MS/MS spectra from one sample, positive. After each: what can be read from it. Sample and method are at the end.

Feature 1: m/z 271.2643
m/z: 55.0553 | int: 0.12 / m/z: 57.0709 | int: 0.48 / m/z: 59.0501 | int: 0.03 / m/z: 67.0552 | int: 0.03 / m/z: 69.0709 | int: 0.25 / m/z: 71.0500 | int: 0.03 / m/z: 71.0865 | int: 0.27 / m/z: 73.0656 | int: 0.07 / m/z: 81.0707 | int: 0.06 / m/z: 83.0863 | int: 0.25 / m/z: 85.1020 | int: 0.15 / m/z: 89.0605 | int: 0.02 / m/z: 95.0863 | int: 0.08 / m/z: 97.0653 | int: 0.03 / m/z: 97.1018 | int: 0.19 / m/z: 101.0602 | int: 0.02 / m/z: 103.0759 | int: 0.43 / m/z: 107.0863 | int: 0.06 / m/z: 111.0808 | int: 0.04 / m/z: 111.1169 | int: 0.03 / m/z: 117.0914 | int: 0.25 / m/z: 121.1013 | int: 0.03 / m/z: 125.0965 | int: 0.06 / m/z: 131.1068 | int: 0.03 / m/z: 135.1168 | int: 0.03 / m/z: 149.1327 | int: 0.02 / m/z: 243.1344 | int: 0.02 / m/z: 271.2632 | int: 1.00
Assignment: Ion C17H35O2+, likely [M+H]+ of C17H34O2; structure open. Likely class: Fatty Acyls. Estimated probability 0.99. Eluted at 32.2 min.
Peaks: 55.0553 C4H7+; 57.0709 C4H9+; 59.0501 C3H7O+; 67.0552 C5H7+; 69.0709 C5H9+; 71.0500 C4H7O+; 71.0865 C5H11+; 73.0656 C4H9O+ (loss of C13H26O); 81.0707 C6H9+ (loss of C11H26O2); 83.0863 C6H11+ (loss of C11H24O2); 85.1020 C6H13+ (loss of C11H22O2); 95.0863 C7H11+ (loss of C10H24O2); 97.0653 C6H9O+ (loss of C11H26O); 97.1018 C7H13+ (loss of C10H22O2); 101.0602 C5H9O2+ (loss of C12H26); 103.0759 C5H11O2+ (loss of C12H24); 107.0863 C8H11+ (loss of C9H24O2); 111.0808 C7H11O+ (loss of C10H24O); 111.1169 C8H15+ (loss of C9H20O2); 117.0914 C6H13O2+ (loss of C11H22); 121.1013 C9H13+ (loss of C8H22O2); 125.0965 C8H13O+ (loss of C9H22O); 131.1068 C7H15O2+ (loss of C10H20); 135.1168 C10H15+ (loss of C7H20O2); 149.1327 C11H17+ (loss of C6H18O2); 271.2632 C17H35O2+ (precursor)
Possible structures for C17H34O2 [M+H]+ (probability): 0.38 Methyl hexadecanoate, CCCCCCCCCCCCCCCC(=O)OC; 0.62 other

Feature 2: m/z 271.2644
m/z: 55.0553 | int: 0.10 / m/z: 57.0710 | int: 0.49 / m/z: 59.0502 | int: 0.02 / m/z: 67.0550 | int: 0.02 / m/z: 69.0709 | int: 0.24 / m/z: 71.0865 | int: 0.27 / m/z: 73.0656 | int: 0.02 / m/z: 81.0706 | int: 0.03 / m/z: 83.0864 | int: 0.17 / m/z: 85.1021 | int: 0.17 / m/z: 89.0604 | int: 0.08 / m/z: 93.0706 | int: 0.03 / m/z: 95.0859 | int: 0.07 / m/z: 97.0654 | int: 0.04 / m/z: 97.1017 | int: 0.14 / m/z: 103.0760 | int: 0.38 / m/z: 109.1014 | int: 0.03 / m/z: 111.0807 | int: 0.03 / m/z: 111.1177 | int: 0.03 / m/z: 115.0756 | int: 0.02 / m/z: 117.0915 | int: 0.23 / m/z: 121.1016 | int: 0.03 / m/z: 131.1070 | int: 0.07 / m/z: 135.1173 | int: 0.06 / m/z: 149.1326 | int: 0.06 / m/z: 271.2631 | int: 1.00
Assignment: Ion C17H35O2+, likely [M+H]+ of C17H34O2; structure open. Likely class: Fatty Acyls. Estimated probability 0.98. Eluted at 31.8 min.
Peaks: 55.0553 C4H7+; 57.0710 C4H9+; 59.0502 C3H7O+; 67.0550 C5H7+; 69.0709 C5H9+; 71.0865 C5H11+; 73.0656 C4H9O+ (loss of C13H26O); 81.0706 C6H9+ (loss of C11H26O2); 83.0864 C6H11+ (loss of C11H24O2); 85.1021 C6H13+ (loss of C11H22O2); 93.0706 C7H9+ (loss of C10H26O2); 95.0859 C7H11+ (loss of C10H24O2); 97.0654 C6H9O+ (loss of C11H26O); 97.1017 C7H13+ (loss of C10H22O2); 103.0760 C5H11O2+ (loss of C12H24); 109.1014 C8H13+ (loss of C9H22O2); 111.0807 C7H11O+ (loss of C10H24O); 111.1177 C8H15+ (loss of C9H20O2); 115.0756 C6H11O2+ (loss of C11H24); 117.0915 C6H13O2+ (loss of C11H22); 121.1016 C9H13+ (loss of C8H22O2); 131.1070 C7H15O2+ (loss of C10H20); 135.1173 C10H15+ (loss of C7H20O2); 149.1326 C11H17+ (loss of C6H18O2); 271.2631 C17H35O2+ (precursor)
Possible structures for C17H34O2 [M+H]+ (probability): 0.38 Methyl hexadecanoate, CCCCCCCCCCCCCCCC(=O)OC; 0.62 other

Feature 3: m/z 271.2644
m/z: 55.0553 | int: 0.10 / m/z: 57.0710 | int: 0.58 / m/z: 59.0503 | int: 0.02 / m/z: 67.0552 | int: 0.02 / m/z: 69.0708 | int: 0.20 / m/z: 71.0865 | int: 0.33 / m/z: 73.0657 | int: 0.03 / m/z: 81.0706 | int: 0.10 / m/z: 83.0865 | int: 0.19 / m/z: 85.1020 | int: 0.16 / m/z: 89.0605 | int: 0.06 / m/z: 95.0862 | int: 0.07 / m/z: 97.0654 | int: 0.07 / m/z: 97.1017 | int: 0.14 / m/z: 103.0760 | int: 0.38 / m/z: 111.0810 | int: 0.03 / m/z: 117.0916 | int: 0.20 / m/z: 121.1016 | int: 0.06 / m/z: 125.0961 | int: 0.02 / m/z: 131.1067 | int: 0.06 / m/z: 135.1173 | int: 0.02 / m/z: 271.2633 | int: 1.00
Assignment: Ion C17H35O2+, likely [M+H]+ of C17H34O2; structure open. Likely class: Fatty Acyls. Estimated probability 0.99. Eluted at 32.0 min.
Peaks: 55.0553 C4H7+; 57.0710 C4H9+; 59.0503 C3H7O+; 67.0552 C5H7+; 69.0708 C5H9+; 71.0865 C5H11+; 73.0657 C4H9O+ (loss of C13H26O); 81.0706 C6H9+ (loss of C11H26O2); 83.0865 C6H11+ (loss of C11H24O2); 85.1020 C6H13+ (loss of C11H22O2); 95.0862 C7H11+ (loss of C10H24O2); 97.0654 C6H9O+ (loss of C11H26O); 97.1017 C7H13+ (loss of C10H22O2); 103.0760 C5H11O2+ (loss of C12H24); 111.0810 C7H11O+ (loss of C10H24O); 117.0916 C6H13O2+ (loss of C11H22); 121.1016 C9H13+ (loss of C8H22O2); 125.0961 C8H13O+ (loss of C9H22O); 131.1067 C7H15O2+ (loss of C10H20); 135.1173 C10H15+ (loss of C7H20O2); 271.2633 C17H35O2+ (precursor)
Possible structures for C17H34O2 [M+H]+ (probability): 0.38 Methyl hexadecanoate, CCCCCCCCCCCCCCCC(=O)OC; 0.62 other

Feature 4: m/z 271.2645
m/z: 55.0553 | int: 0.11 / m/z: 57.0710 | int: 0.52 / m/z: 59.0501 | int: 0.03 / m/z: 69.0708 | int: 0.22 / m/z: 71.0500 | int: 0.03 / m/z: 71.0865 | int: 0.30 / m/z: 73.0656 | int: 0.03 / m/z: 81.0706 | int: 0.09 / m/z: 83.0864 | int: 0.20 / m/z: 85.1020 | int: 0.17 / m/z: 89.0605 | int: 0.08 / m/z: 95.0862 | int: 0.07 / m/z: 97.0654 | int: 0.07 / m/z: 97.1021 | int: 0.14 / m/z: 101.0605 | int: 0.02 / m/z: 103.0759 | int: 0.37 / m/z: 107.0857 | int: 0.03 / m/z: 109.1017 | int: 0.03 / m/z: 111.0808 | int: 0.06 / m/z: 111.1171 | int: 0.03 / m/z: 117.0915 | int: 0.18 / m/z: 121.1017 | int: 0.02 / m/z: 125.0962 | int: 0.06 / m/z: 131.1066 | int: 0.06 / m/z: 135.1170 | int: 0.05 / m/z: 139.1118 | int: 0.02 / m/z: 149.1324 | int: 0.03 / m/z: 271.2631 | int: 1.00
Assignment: Ion C17H35O2+, likely [M+H]+ of C17H34O2; structure open. Likely class: Fatty Acyls. Estimated probability 0.99. Eluted at 31.9 min.
Peaks: 55.0553 C4H7+; 57.0710 C4H9+; 59.0501 C3H7O+; 69.0708 C5H9+; 71.0500 C4H7O+; 71.0865 C5H11+; 73.0656 C4H9O+ (loss of C13H26O); 81.0706 C6H9+ (loss of C11H26O2); 83.0864 C6H11+ (loss of C11H24O2); 85.1020 C6H13+ (loss of C11H22O2); 95.0862 C7H11+ (loss of C10H24O2); 97.0654 C6H9O+ (loss of C11H26O); 97.1021 C7H13+ (loss of C10H22O2); 101.0605 C5H9O2+ (loss of C12H26); 103.0759 C5H11O2+ (loss of C12H24); 107.0857 C8H11+ (loss of C9H24O2); 109.1017 C8H13+ (loss of C9H22O2); 111.0808 C7H11O+ (loss of C10H24O); 111.1171 C8H15+ (loss of C9H20O2); 117.0915 C6H13O2+ (loss of C11H22); 121.1017 C9H13+ (loss of C8H22O2); 125.0962 C8H13O+ (loss of C9H22O); 131.1066 C7H15O2+ (loss of C10H20); 135.1170 C10H15+ (loss of C7H20O2); 139.1118 C9H15O+ (loss of C8H20O); 149.1324 C11H17+ (loss of C6H18O2); 271.2631 C17H35O2+ (precursor)
Possible structures for C17H34O2 [M+H]+ (probability): 0.38 Methyl hexadecanoate, CCCCCCCCCCCCCCCC(=O)OC; 0.62 other

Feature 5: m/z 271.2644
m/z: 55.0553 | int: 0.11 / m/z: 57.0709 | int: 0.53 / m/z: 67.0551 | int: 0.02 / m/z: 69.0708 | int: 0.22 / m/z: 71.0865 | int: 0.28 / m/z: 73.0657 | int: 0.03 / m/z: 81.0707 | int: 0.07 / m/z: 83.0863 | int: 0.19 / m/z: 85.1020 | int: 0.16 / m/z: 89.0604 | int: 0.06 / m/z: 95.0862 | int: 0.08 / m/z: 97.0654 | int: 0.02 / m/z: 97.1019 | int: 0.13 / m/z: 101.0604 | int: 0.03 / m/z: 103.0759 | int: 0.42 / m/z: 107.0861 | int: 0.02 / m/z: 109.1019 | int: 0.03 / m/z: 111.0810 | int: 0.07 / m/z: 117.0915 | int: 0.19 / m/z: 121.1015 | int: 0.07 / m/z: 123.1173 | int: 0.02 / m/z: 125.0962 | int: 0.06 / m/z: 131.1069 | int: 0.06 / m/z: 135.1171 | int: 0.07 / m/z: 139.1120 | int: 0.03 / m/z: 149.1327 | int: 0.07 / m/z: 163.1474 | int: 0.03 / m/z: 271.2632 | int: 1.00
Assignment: Ion C17H35O2+, likely [M+H]+ of C17H34O2; structure open. Likely class: Fatty Acyls. Estimated probability 0.99. Eluted at 32.0 min.
Peaks: 55.0553 C4H7+; 57.0709 C4H9+; 67.0551 C5H7+; 69.0708 C5H9+; 71.0865 C5H11+; 73.0657 C4H9O+ (loss of C13H26O); 81.0707 C6H9+ (loss of C11H26O2); 83.0863 C6H11+ (loss of C11H24O2); 85.1020 C6H13+ (loss of C11H22O2); 95.0862 C7H11+ (loss of C10H24O2); 97.0654 C6H9O+ (loss of C11H26O); 97.1019 C7H13+ (loss of C10H22O2); 101.0604 C5H9O2+ (loss of C12H26); 103.0759 C5H11O2+ (loss of C12H24); 107.0861 C8H11+ (loss of C9H24O2); 109.1019 C8H13+ (loss of C9H22O2); 111.0810 C7H11O+ (loss of C10H24O); 117.0915 C6H13O2+ (loss of C11H22); 121.1015 C9H13+ (loss of C8H22O2); 123.1173 C9H15+ (loss of C8H20O2); 125.0962 C8H13O+ (loss of C9H22O); 131.1069 C7H15O2+ (loss of C10H20); 135.1171 C10H15+ (loss of C7H20O2); 139.1120 C9H15O+ (loss of C8H20O); 149.1327 C11H17+ (loss of C6H18O2); 271.2632 C17H35O2+ (precursor)
Possible structures for C17H34O2 [M+H]+ (probability): 0.38 Methyl hexadecanoate, CCCCCCCCCCCCCCCC(=O)OC; 0.62 other

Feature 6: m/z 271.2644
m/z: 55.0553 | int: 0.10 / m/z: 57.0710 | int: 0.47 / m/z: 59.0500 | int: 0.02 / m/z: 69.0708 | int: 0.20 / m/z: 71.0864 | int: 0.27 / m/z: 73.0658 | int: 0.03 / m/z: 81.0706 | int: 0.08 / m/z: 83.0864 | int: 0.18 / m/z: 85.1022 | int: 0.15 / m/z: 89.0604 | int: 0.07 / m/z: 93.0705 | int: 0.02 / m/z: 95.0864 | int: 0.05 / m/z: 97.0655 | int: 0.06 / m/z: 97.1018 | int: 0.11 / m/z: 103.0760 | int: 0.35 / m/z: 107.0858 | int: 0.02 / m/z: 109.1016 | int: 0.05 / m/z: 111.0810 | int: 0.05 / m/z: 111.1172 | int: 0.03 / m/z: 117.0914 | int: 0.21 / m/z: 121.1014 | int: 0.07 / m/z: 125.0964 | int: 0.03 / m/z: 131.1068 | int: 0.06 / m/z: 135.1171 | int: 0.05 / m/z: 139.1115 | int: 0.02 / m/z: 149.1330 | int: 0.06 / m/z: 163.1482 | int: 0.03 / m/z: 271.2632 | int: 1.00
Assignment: Ion C17H35O2+, likely [M+H]+ of C17H34O2; structure open. Likely class: Fatty Acyls. Estimated probability 0.99. Eluted at 32.3 min.
Peaks: 55.0553 C4H7+; 57.0710 C4H9+; 59.0500 C3H7O+; 69.0708 C5H9+; 71.0864 C5H11+; 73.0658 C4H9O+ (loss of C13H26O); 81.0706 C6H9+ (loss of C11H26O2); 83.0864 C6H11+ (loss of C11H24O2); 85.1022 C6H13+ (loss of C11H22O2); 93.0705 C7H9+ (loss of C10H26O2); 95.0864 C7H11+ (loss of C10H24O2); 97.0655 C6H9O+ (loss of C11H26O); 97.1018 C7H13+ (loss of C10H22O2); 103.0760 C5H11O2+ (loss of C12H24); 107.0858 C8H11+ (loss of C9H24O2); 109.1016 C8H13+ (loss of C9H22O2); 111.0810 C7H11O+ (loss of C10H24O); 111.1172 C8H15+ (loss of C9H20O2); 117.0914 C6H13O2+ (loss of C11H22); 121.1014 C9H13+ (loss of C8H22O2); 125.0964 C8H13O+ (loss of C9H22O); 131.1068 C7H15O2+ (loss of C10H20); 135.1171 C10H15+ (loss of C7H20O2); 149.1330 C11H17+ (loss of C6H18O2); 271.2632 C17H35O2+ (precursor)
Possible structures for C17H34O2 [M+H]+ (probability): 0.38 Methyl hexadecanoate, CCCCCCCCCCCCCCCC(=O)OC; 0.62 other

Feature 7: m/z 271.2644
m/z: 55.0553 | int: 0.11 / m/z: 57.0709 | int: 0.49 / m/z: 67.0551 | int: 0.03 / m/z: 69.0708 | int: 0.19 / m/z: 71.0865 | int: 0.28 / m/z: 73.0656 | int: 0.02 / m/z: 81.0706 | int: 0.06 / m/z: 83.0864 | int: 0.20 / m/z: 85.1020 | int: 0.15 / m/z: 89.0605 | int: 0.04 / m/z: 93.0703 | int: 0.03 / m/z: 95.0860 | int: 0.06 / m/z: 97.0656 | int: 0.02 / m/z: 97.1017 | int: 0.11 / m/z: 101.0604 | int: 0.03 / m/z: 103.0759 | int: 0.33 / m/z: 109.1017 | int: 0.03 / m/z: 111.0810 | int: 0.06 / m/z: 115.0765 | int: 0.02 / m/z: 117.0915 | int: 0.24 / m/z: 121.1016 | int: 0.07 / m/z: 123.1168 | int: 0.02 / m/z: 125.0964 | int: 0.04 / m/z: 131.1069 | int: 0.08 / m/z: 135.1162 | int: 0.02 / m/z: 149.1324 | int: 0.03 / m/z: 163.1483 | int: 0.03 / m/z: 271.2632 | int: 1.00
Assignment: Ion C17H35O2+, likely [M+H]+ of C17H34O2; structure open. Likely class: Fatty Acyls. Estimated probability 0.99. Eluted at 32.1 min.
Peaks: 55.0553 C4H7+; 57.0709 C4H9+; 67.0551 C5H7+; 69.0708 C5H9+; 71.0865 C5H11+; 73.0656 C4H9O+ (loss of C13H26O); 81.0706 C6H9+ (loss of C11H26O2); 83.0864 C6H11+ (loss of C11H24O2); 85.1020 C6H13+ (loss of C11H22O2); 93.0703 C7H9+ (loss of C10H26O2); 95.0860 C7H11+ (loss of C10H24O2); 97.0656 C6H9O+ (loss of C11H26O); 97.1017 C7H13+ (loss of C10H22O2); 101.0604 C5H9O2+ (loss of C12H26); 103.0759 C5H11O2+ (loss of C12H24); 109.1017 C8H13+ (loss of C9H22O2); 111.0810 C7H11O+ (loss of C10H24O); 115.0765 C6H11O2+ (loss of C11H24); 117.0915 C6H13O2+ (loss of C11H22); 121.1016 C9H13+ (loss of C8H22O2); 123.1168 C9H15+ (loss of C8H20O2); 125.0964 C8H13O+ (loss of C9H22O); 131.1069 C7H15O2+ (loss of C10H20); 149.1324 C11H17+ (loss of C6H18O2); 271.2632 C17H35O2+ (precursor)
Possible structures for C17H34O2 [M+H]+ (probability): 0.38 Methyl hexadecanoate, CCCCCCCCCCCCCCCC(=O)OC; 0.62 other

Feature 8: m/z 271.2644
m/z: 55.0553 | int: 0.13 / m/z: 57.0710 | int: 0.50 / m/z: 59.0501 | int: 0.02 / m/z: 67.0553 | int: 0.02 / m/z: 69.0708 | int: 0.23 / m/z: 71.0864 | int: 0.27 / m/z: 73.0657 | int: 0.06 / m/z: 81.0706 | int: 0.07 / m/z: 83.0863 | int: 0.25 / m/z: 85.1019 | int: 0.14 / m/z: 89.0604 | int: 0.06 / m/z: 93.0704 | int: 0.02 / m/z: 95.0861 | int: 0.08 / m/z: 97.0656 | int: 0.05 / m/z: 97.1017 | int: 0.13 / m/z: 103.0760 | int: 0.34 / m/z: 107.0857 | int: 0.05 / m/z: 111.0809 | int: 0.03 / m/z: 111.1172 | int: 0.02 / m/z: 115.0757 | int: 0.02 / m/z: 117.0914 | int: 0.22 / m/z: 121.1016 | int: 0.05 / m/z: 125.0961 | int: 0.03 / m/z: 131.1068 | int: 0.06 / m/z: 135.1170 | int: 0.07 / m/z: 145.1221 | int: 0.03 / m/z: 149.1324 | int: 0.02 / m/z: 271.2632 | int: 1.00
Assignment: Ion C17H35O2+, likely [M+H]+ of C17H34O2; structure open. Likely class: Fatty Acyls. Estimated probability 0.99. Eluted at 31.8 min.
Peaks: 55.0553 C4H7+; 57.0710 C4H9+; 59.0501 C3H7O+; 67.0553 C5H7+; 69.0708 C5H9+; 71.0864 C5H11+; 73.0657 C4H9O+ (loss of C13H26O); 81.0706 C6H9+ (loss of C11H26O2); 83.0863 C6H11+ (loss of C11H24O2); 85.1019 C6H13+ (loss of C11H22O2); 93.0704 C7H9+ (loss of C10H26O2); 95.0861 C7H11+ (loss of C10H24O2); 97.0656 C6H9O+ (loss of C11H26O); 97.1017 C7H13+ (loss of C10H22O2); 103.0760 C5H11O2+ (loss of C12H24); 107.0857 C8H11+ (loss of C9H24O2); 111.0809 C7H11O+ (loss of C10H24O); 111.1172 C8H15+ (loss of C9H20O2); 115.0757 C6H11O2+ (loss of C11H24); 117.0914 C6H13O2+ (loss of C11H22); 121.1016 C9H13+ (loss of C8H22O2); 125.0961 C8H13O+ (loss of C9H22O); 131.1068 C7H15O2+ (loss of C10H20); 135.1170 C10H15+ (loss of C7H20O2); 149.1324 C11H17+ (loss of C6H18O2); 271.2632 C17H35O2+ (precursor)
Possible structures for C17H34O2 [M+H]+ (probability): 0.38 Methyl hexadecanoate, CCCCCCCCCCCCCCCC(=O)OC; 0.62 other

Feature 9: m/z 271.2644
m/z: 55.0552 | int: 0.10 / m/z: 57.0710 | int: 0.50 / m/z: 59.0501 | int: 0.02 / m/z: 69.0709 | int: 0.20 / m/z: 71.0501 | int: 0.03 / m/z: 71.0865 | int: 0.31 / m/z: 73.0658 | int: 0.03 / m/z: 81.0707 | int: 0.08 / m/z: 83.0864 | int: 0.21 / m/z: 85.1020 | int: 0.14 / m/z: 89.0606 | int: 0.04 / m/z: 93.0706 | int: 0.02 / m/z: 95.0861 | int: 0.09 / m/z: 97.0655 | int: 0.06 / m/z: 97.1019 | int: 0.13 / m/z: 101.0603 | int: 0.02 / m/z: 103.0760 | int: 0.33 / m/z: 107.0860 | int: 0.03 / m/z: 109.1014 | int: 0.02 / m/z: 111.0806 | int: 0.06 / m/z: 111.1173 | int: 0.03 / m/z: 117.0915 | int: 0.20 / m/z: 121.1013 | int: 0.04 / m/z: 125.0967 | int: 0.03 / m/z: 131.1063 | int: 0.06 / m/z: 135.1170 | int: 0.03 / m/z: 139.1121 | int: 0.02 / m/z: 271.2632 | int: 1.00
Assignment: Ion C17H35O2+, likely [M+H]+ of C17H34O2; structure open. Likely class: Fatty Acyls. Estimated probability 0.99. Eluted at 32.2 min.
Peaks: 55.0552 C4H7+; 57.0710 C4H9+; 59.0501 C3H7O+; 69.0709 C5H9+; 71.0501 C4H7O+; 71.0865 C5H11+; 73.0658 C4H9O+ (loss of C13H26O); 81.0707 C6H9+ (loss of C11H26O2); 83.0864 C6H11+ (loss of C11H24O2); 85.1020 C6H13+ (loss of C11H22O2); 93.0706 C7H9+ (loss of C10H26O2); 95.0861 C7H11+ (loss of C10H24O2); 97.0655 C6H9O+ (loss of C11H26O); 97.1019 C7H13+ (loss of C10H22O2); 101.0603 C5H9O2+ (loss of C12H26); 103.0760 C5H11O2+ (loss of C12H24); 107.0860 C8H11+ (loss of C9H24O2); 109.1014 C8H13+ (loss of C9H22O2); 111.0806 C7H11O+ (loss of C10H24O); 111.1173 C8H15+ (loss of C9H20O2); 117.0915 C6H13O2+ (loss of C11H22); 121.1013 C9H13+ (loss of C8H22O2); 125.0967 C8H13O+ (loss of C9H22O); 135.1170 C10H15+ (loss of C7H20O2); 139.1121 C9H15O+ (loss of C8H20O); 271.2632 C17H35O2+ (precursor)
Possible structures for C17H34O2 [M+H]+ (probability): 0.38 Methyl hexadecanoate, CCCCCCCCCCCCCCCC(=O)OC; 0.62 other

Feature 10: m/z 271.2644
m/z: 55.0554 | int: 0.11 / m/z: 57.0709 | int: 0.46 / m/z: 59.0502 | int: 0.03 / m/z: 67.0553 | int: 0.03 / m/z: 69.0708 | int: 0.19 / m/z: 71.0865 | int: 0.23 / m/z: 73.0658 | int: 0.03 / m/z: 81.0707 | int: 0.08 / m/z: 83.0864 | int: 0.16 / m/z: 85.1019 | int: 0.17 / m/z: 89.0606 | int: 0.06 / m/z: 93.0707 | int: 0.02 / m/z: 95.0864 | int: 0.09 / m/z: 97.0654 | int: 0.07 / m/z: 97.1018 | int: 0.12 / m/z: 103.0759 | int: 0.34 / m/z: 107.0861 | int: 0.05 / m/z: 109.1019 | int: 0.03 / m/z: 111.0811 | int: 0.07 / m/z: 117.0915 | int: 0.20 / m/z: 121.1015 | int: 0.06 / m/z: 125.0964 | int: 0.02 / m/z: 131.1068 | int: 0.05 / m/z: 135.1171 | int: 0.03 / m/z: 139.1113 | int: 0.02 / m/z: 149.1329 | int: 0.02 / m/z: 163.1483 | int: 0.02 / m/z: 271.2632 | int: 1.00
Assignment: Ion C17H35O2+, likely [M+H]+ of C17H34O2; structure open. Likely class: Fatty Acyls. Estimated probability 0.99. Eluted at 31.8 min.
Peaks: 55.0554 C4H7+; 57.0709 C4H9+; 59.0502 C3H7O+; 67.0553 C5H7+; 69.0708 C5H9+; 71.0865 C5H11+; 73.0658 C4H9O+ (loss of C13H26O); 81.0707 C6H9+ (loss of C11H26O2); 83.0864 C6H11+ (loss of C11H24O2); 85.1019 C6H13+ (loss of C11H22O2); 93.0707 C7H9+ (loss of C10H26O2); 95.0864 C7H11+ (loss of C10H24O2); 97.0654 C6H9O+ (loss of C11H26O); 97.1018 C7H13+ (loss of C10H22O2); 103.0759 C5H11O2+ (loss of C12H24); 107.0861 C8H11+ (loss of C9H24O2); 109.1019 C8H13+ (loss of C9H22O2); 111.0811 C7H11O+ (loss of C10H24O); 117.0915 C6H13O2+ (loss of C11H22); 121.1015 C9H13+ (loss of C8H22O2); 125.0964 C8H13O+ (loss of C9H22O); 131.1068 C7H15O2+ (loss of C10H20); 135.1171 C10H15+ (loss of C7H20O2); 149.1329 C11H17+ (loss of C6H18O2); 271.2632 C17H35O2+ (precursor)
Possible structures for C17H34O2 [M+H]+ (probability): 0.38 Methyl hexadecanoate, CCCCCCCCCCCCCCCC(=O)OC; 0.62 other

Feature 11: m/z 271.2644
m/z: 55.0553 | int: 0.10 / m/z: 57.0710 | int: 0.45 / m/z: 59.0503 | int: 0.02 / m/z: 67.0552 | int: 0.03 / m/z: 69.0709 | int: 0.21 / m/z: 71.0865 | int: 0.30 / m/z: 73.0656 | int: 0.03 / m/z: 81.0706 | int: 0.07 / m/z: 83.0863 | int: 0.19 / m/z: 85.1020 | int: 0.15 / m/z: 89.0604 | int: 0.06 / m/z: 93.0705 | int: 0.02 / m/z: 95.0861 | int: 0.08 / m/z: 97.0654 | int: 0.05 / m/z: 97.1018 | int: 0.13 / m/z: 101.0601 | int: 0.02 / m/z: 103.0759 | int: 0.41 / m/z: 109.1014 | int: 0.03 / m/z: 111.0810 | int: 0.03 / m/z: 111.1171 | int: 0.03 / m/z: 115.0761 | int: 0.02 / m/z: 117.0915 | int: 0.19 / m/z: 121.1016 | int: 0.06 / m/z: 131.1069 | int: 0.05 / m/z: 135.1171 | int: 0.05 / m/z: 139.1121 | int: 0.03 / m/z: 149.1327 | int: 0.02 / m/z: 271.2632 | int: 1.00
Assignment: Ion C17H35O2+, likely [M+H]+ of C17H34O2; structure open. Likely class: Fatty Acyls. Estimated probability 0.99. Eluted at 32.3 min.
Peaks: 55.0553 C4H7+; 57.0710 C4H9+; 59.0503 C3H7O+; 67.0552 C5H7+; 69.0709 C5H9+; 71.0865 C5H11+; 73.0656 C4H9O+ (loss of C13H26O); 81.0706 C6H9+ (loss of C11H26O2); 83.0863 C6H11+ (loss of C11H24O2); 85.1020 C6H13+ (loss of C11H22O2); 93.0705 C7H9+ (loss of C10H26O2); 95.0861 C7H11+ (loss of C10H24O2); 97.0654 C6H9O+ (loss of C11H26O); 97.1018 C7H13+ (loss of C10H22O2); 101.0601 C5H9O2+ (loss of C12H26); 103.0759 C5H11O2+ (loss of C12H24); 109.1014 C8H13+ (loss of C9H22O2); 111.0810 C7H11O+ (loss of C10H24O); 111.1171 C8H15+ (loss of C9H20O2); 115.0761 C6H11O2+ (loss of C11H24); 117.0915 C6H13O2+ (loss of C11H22); 121.1016 C9H13+ (loss of C8H22O2); 131.1069 C7H15O2+ (loss of C10H20); 135.1171 C10H15+ (loss of C7H20O2); 139.1121 C9H15O+ (loss of C8H20O); 149.1327 C11H17+ (loss of C6H18O2); 271.2632 C17H35O2+ (precursor)
Possible structures for C17H34O2 [M+H]+ (probability): 0.38 Methyl hexadecanoate, CCCCCCCCCCCCCCCC(=O)OC; 0.62 other

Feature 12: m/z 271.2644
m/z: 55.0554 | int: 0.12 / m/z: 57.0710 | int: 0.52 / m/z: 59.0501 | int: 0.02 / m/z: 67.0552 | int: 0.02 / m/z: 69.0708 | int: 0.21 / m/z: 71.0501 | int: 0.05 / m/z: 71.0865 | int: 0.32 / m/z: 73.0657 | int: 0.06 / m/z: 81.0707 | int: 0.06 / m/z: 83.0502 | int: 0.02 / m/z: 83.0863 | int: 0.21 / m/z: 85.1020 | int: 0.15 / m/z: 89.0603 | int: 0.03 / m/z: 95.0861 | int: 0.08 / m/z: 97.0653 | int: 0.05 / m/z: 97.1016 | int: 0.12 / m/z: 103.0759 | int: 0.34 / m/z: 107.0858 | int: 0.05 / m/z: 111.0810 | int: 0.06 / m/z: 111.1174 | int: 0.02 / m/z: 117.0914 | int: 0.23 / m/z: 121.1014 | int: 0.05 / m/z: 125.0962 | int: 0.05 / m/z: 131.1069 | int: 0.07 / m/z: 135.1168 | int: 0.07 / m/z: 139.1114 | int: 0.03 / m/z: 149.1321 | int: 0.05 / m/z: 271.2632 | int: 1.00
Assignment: Ion C17H35O2+, likely [M+H]+ of C17H34O2; structure open. Likely class: Fatty Acyls. Estimated probability 0.99. Eluted at 31.9 min.
Peaks: 55.0554 C4H7+; 57.0710 C4H9+; 59.0501 C3H7O+; 67.0552 C5H7+; 69.0708 C5H9+; 71.0501 C4H7O+; 71.0865 C5H11+; 73.0657 C4H9O+ (loss of C13H26O); 81.0707 C6H9+ (loss of C11H26O2); 83.0502 C5H7O+ (loss of C12H28O); 83.0863 C6H11+ (loss of C11H24O2); 85.1020 C6H13+ (loss of C11H22O2); 95.0861 C7H11+ (loss of C10H24O2); 97.0653 C6H9O+ (loss of C11H26O); 97.1016 C7H13+ (loss of C10H22O2); 103.0759 C5H11O2+ (loss of C12H24); 107.0858 C8H11+ (loss of C9H24O2); 111.0810 C7H11O+ (loss of C10H24O); 111.1174 C8H15+ (loss of C9H20O2); 117.0914 C6H13O2+ (loss of C11H22); 121.1014 C9H13+ (loss of C8H22O2); 125.0962 C8H13O+ (loss of C9H22O); 131.1069 C7H15O2+ (loss of C10H20); 135.1168 C10H15+ (loss of C7H20O2); 271.2632 C17H35O2+ (precursor)
Possible structures for C17H34O2 [M+H]+ (probability): 0.38 Methyl hexadecanoate, CCCCCCCCCCCCCCCC(=O)OC; 0.62 other

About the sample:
Sample origin: Streptomyces coelicolor
Instrument: Diones UltiMate 3000
Preparation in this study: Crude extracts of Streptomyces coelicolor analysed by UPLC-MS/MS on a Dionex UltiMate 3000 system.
Data set: Streptomyces data August 2019
